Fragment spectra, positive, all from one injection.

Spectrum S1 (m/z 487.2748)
59.050:3 73.029:100[C3H5O2+] 73.065:2 87.044:7[C4H7O2+] 89.060:87[C4H9O2+] 103.039:2 117.055:9[C5H9O3+] 131.071:2 133.086:42 177.112:7 205.107:3
ID: Tentative composition C21H43O12+. (p = 0.54). tR 183 s.
Ranked candidates for C21H42O12 [M+H]+: O=COCCOCCOCCOCCOCCOCCOCCOCCOCCOCCO (in silico) 0.14; not listed 0.86

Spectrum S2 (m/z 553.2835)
55.055:4[C4H7+] 67.055:2[C5H7+] 79.054:7[C6H7+] 81.034:10[C5H5O+] 81.070:6[C6H9+] 83.049:9[C5H7O+] 87.044:6[C4H7O2+] 89.060:19[C4H9O2+] 91.054:5[C7H7+] 93.070:3[C7H9+] 95.049:6[C6H7O+] 95.086:5[C7H11+] 97.065:2[C6H9O+] 99.044:1[C5H7O2+] 105.070:5[C8H9+] 107.049:2[C7H7O+] 107.086:1[C8H11+] 117.071:3[C9H9+] 119.086:2[C9H11+] 123.081:2[C8H11O+] 125.000:1 131.086:5[C10H11+] 133.086:6 170.019:4 236.058:2 447.349:1 451.213:1 553.286:100[C23H46NaO13+ precursor]
ID: C23H46NaO13+; most likely C23H46O13 as [M+Na]+. No structure assigned. Another ion of the same compound would help confirm this. (p = 0.90). tR 190 s.

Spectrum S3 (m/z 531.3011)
59.050:11[C3H7O+] 73.029:52[C3H5O2+] 73.065:2 79.054:6[C6H7+] 81.034:7[C5H5O+] 83.049:5[C5H7O+] 87.044:51[C4H7O2+] 89.060:100[C4H9O2+] 91.054:2 95.049:5[C6H7O+] 99.044:10[C5H7O2+] 103.039:16[C4H7O3+] 103.075:5[C5H11O2+] 115.076:22[C6H11O2+] 117.055:31[C5H9O3+] 131.070:5[C6H11O3+] 131.086:2 133.086:51 134.089:2 175.097:4[C8H15O4+] 177.112:12 447.347:6
ID: C23H47O13+; most likely C23H46O13 as [M+H]+. No structure assigned. (p = 0.94). tR 191 s.
Ranked candidates for C23H46O13 [M+H]+: COC(=O)COCCOCCOCCOCCOCCOCCOCCOCCOCCOCCO 0.30; O=C(O)CCOCCOCCOCCOCCOCCOCCOCCOCCOCCOCCO 0.27; not listed 0.43

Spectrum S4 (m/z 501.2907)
73.029:12[C3H5O2+] 87.044:100[C4H7O2+] 89.060:50[C4H9O2+] 103.039:2 113.060:14[C6H9O2+] 115.076:25[C6H11O2+] 131.071:4[C6H11O3+] 133.086:27 159.102:3 177.113:6 447.348:2
ID: Ion formula C22H45O12+; adduct and structure open. (p = 0.95). tR 191 s.

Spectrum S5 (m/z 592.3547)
73.029:100[C3H5O2+] 73.065:3 87.044:9[C4H7O2+] 89.060:84[C4H9O2+] 90.063:2 117.055:4 131.070:3 133.086:49 177.112:10 205.107:6[C9H17O5+]
ID: C25H54NO14+; most likely C25H50O14 as [M+NH4]+. No structure assigned. Class: Carboxylic acids and derivatives. (p = 0.98). tR 193 s.
Ranked candidates for C25H50O14 [M+NH4]+: O=COCCOCCOCCOCCOCCOCCOCCOCCOCCOCCOCCOCCO (in silico) 0.19; COC(=O)COCCOCCOCCOCCOCCOCCOCCOCCOCCOCCOCCO 0.05; O=C(O)CCOCCOCCOCCOCCOCCOCCOCCOCCOCCOCCOCCO 0.04; not listed 0.72

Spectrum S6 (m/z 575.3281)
59.050:3 73.029:100[C3H5O2+] 73.065:3 81.034:2 87.044:11[C4H7O2+] 89.060:74[C4H9O2+] 103.039:4[C4H7O3+] 117.055:9[C5H9O3+] 131.070:3 133.086:35 177.112:7 205.107:3 447.348:2
ID: Ion formula C25H51O14+; adduct and structure open. Class: Carboxylic acids and derivatives. (p = 0.95). tR 194 s.

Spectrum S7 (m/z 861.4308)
55.055:14[C4H7+] 67.055:23[C5H7+] 79.054:58[C6H7+] 81.034:100[C5H5O+] 81.070:33[C6H9+] 83.049:43[C5H7O+] 91.054:32[C7H7+] 93.070:28[C7H9+] 95.049:44[C6H7O+] 95.086:22[C7H11+] 97.065:21[C6H9O+] 105.070:32[C8H9+] 107.049:27[C7H7O+] 107.086:17[C8H11+] 109.065:13[C7H9O+] 117.070:20[C9H9+] 119.086:20[C9H11+] 121.065:13[C8H9O+] 121.101:13[C9H13+] 123.080:18[C8H11O+] 125.060:15[C7H9O2+] 129.070:14[C10H9+] 131.086:35[C10H11+] 133.065:14[C9H9O+] 133.101:15 145.102:13[C11H13+] 149.096:16[C10H13O+] 157.101:14[C12H13+]
ID: Formula only (level 4): C46H60N4O12, [M+H]+. tR 205 s.

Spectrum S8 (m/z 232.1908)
56.050:1 57.070:4[C4H9+] 60.045:2 61.029:2 69.070:2 71.086:4[C5H11+] 73.029:9[C3H5O2+] 74.060:4[C3H8NO+] 86.060:1 88.076:13[C4H10NO+] 89.060:2 102.055:22[C4H8NO2+] 103.063:1 116.071:64[C5H10NO2+] 161.065:1 172.170:19[C10H22NO+ loss of C2H4O2] 214.180:4[C12H24NO2+ loss of H2O] 232.191:100[C12H26NO3+ precursor]
ID: Ion formula C12H26NO3+; adduct and structure open. (p = 0.99). tR 217 s.

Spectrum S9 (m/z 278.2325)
56.050:2[C3H6N+] 57.070:2 58.066:5[C3H8N+] 71.086:1 74.060:4[C3H8NO+] 86.060:5[C4H8NO+] 88.076:8[C4H10NO+] 89.060:1 100.076:1 104.071:3[C4H10NO2+] 118.086:1 132.102:3[C6H14NO2+] 162.113:2[C7H16NO3+] 166.108:5[C6H16NO4+] 186.185:39[C11H24NO+ loss of C3H8O3] 187.189:1 198.186:1 230.212:13[C13H28NO2+ loss of CH4O2] 260.222:2[C14H30NO3+ loss of H2O] 278.232:100[C14H32NO4+ precursor]
ID: Ion formula C14H32NO4+; adduct and structure open. Class: Organonitrogen compounds. (p = 0.97). tR 218 s.

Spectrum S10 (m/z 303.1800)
55.018:2 55.055:6[C4H7+] 67.055:7[C5H7+] 73.029:7[C3H5O2+] 79.055:6[C6H7+] 81.070:4[C6H9+] 83.086:6[C6H11+] 89.060:8[C4H9O2+] 93.070:4 97.101:18[C7H13+] 99.044:28[C5H7O2+] 107.086:6[C8H11+] 109.029:3 109.101:3 125.096:17[C8H13O+] 135.081:4 189.112:4 197.117:22[C11H17O3+] 215.128:100[C11H19O4+ loss of C4H8O2] 216.131:5 259.154:22[C13H23O5+ loss of C2H4O] 303.180:33[C15H27O6+ precursor]
ID: C15H27O6+; most likely C15H26O6 as [M+H]+. No structure assigned. (p = 0.90). tR 220 s.
Ranked candidates for C15H26O6 [M+H]+: O=C1CCCCCCCC(=O)OCCOCCOCCO1 (in silico) 0.17; not listed 0.83

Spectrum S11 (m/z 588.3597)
55.055:3 67.055:3 73.029:3 79.054:6[C6H7+] 81.034:7[C5H5O+] 81.070:3 83.049:6[C5H7O+] 83.086:8[C6H11+] 87.044:4 89.060:27[C4H9O2+] 91.054:3 93.070:4 95.049:4[C6H7O+] 95.086:3 97.065:3 99.044:4[C5H7O2+] 105.070:3 111.080:5[C7H11O+] 131.086:3 133.086:14 175.097:2 177.112:3 183.102:7[C10H15O3+] 201.112:100[C10H17O4+] 202.116:5 245.138:18[C12H21O5+] 289.164:11[C14H25O6+] 333.190:4
ID: C26H54NO13+; most likely C26H50O13 as [M+NH4]+. No structure assigned. Class: Fatty Acyls. (p = 0.96). tR 227 s.
Ranked candidates for C26H50O13 [M+NH4]+: O=C(CCCCCCC(=O)OCCOCCOCCOCCOCCO)OCCOCCOCCOCCO (in silico) 0.19; not listed 0.81

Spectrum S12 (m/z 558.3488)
79.054:3 89.060:19[C4H9O2+] 97.101:6[C7H13+] 99.044:2 125.096:6[C8H13O+] 133.086:10 177.112:2 197.117:3 215.128:100[C11H19O4+] 216.131:5 259.154:14[C13H23O5+] 303.180:9[C15H27O6+] 347.207:3
ID: C25H52NO12+; most likely C25H48O12 as [M+NH4]+. No structure assigned. (p = 0.99). tR 241 s.
Ranked candidates for C25H48O12 [M+NH4]+: O=C(O)CCCCCCCC(=O)OCCOCCOCCOCCOCCOCCOCCOCCO (in silico) 0.13; O=C(CCCCCCCC(=O)OCCOCCOCCOCCO)OCCOCCOCCOCCO (in silico) 0.09; not listed 0.78

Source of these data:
MS platform: Q Exactive
This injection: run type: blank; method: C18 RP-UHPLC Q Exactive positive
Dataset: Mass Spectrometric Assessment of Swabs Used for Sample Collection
Keywords: Swab, metabolomics, GNPS, feces
